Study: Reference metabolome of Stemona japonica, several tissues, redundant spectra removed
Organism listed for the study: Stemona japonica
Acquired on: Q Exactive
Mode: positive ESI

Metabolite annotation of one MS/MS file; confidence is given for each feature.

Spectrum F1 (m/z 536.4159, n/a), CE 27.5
(55.055, 20)[C4H7+] (57.034, 9)[C3H5O+] (57.071, 24)[C4H9+] (67.055, 25)[C5H7+] (69.071, 35)[C5H9+] (71.086, 19)[C5H11+] (73.048, 4) (79.055, 10)[C6H7+] (81.071, 39)[C6H9+] (83.086, 27)[C6H11+] (85.102, 9)[C6H13+] (91.058, 7) (93.070, 13)[C7H9+] (95.086, 37)[C7H11+] (97.065, 8)[C6H9O+] (97.102, 18)[C7H13+] (107.086, 10)[C8H11+] (109.102, 21)[C8H13+] (111.081, 5)[C7H11O+] (111.117, 6)[C8H15+] (121.102, 18)[C9H13+] (123.117, 7)[C9H15+] (125.096, 6)[C8H13O+] (135.117, 12)[C10H15+] (139.112, 6)[C9H15O+] (149.132, 9)[C11H17+] (167.056, 7)[C5H11O6+] (299.062, 14) (317.283, 4) (335.294, 4) (371.315, 20)[C22H43O4+] (409.331, 62)[C25H45O4+] (427.342, 41)[C25H47O5+] (483.369, 12)[C28H51O6+ (loss of 2 H2O + NH3)] (501.378, 100)[C28H53O7+ (loss of H2O + NH3)] (502.383, 4)
Annotation: Likely formula C28H54O8 ([M+NH4]+, ion C28H58NO8+). Likely class: Glycerolipids.

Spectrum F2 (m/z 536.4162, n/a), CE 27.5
(55.055, 16)[C4H7+] (57.034, 9)[C3H5O+] (57.071, 19)[C4H9+] (67.055, 22)[C5H7+] (69.071, 26)[C5H9+] (71.086, 13)[C5H11+] (79.055, 9)[C6H7+] (81.071, 28)[C6H9+] (83.086, 20)[C6H11+] (85.102, 8)[C6H13+] (91.059, 4) (93.070, 12)[C7H9+] (95.086, 28)[C7H11+] (97.065, 6)[C6H9O+] (97.102, 15)[C7H13+] (107.086, 8)[C8H11+] (109.102, 16)[C8H13+] (111.081, 4)[C7H11O+] (111.117, 5)[C8H15+] (121.101, 14)[C9H13+] (123.117, 7)[C9H15+] (125.097, 4) (135.117, 11)[C10H15+] (139.112, 3) (149.133, 8)[C11H17+] (163.149, 4) (167.055, 6)[C5H11O6+] (299.061, 10) (335.296, 5) (371.316, 22)[C22H43O4+] (409.331, 18)[C25H45O4+] (427.342, 23)[C25H47O5+] (483.368, 20)[C28H51O6+ (loss of 2 H2O + NH3)] (501.379, 100)[C28H53O7+ (loss of H2O + NH3)] (502.382, 4)
Annotation: Likely formula C28H54O8 ([M+NH4]+, ion C28H58NO8+). Likely class: Glycerolipids.

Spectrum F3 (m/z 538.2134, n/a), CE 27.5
(53.039, 4) (55.019, 5)[C3H3O+] (57.034, 7)[C3H5O+] (61.029, 9)[C2H5O2+] (69.034, 32)[C4H5O+] (70.066, 3) (73.029, 9)[C3H5O2+] (81.034, 23)[C5H5O+] (85.029, 100)[C4H5O2+] (86.097, 4) (87.045, 25)[C4H7O2+] (91.040, 8)[C3H7O3+] (97.029, 33)[C5H5O2+] (99.044, 6)[C5H7O2+] (109.029, 13)[C6H5O2+] (115.039, 84)[C5H7O3+] (127.039, 47)[C6H7O3+] (133.050, 30)[C5H9O4+] (135.068, 3) (145.050, 66)[C6H9O4+] (149.060, 5)[C9H9O2+] (163.060, 10)[C6H11O5+] (167.070, 30)[C9H11O3+] (177.055, 13)[C10H9O3+] (209.081, 9)[C11H13O4+] (215.984, 5) (221.081, 4) (227.091, 21)[C11H15O5+] (259.081, 17)[C11H15O7+] (261.990, 9) (277.092, 20)[C11H17O8+]
Annotation: Likely formula C22H32O14 ([M+NH4]+, ion C22H36NO14+).
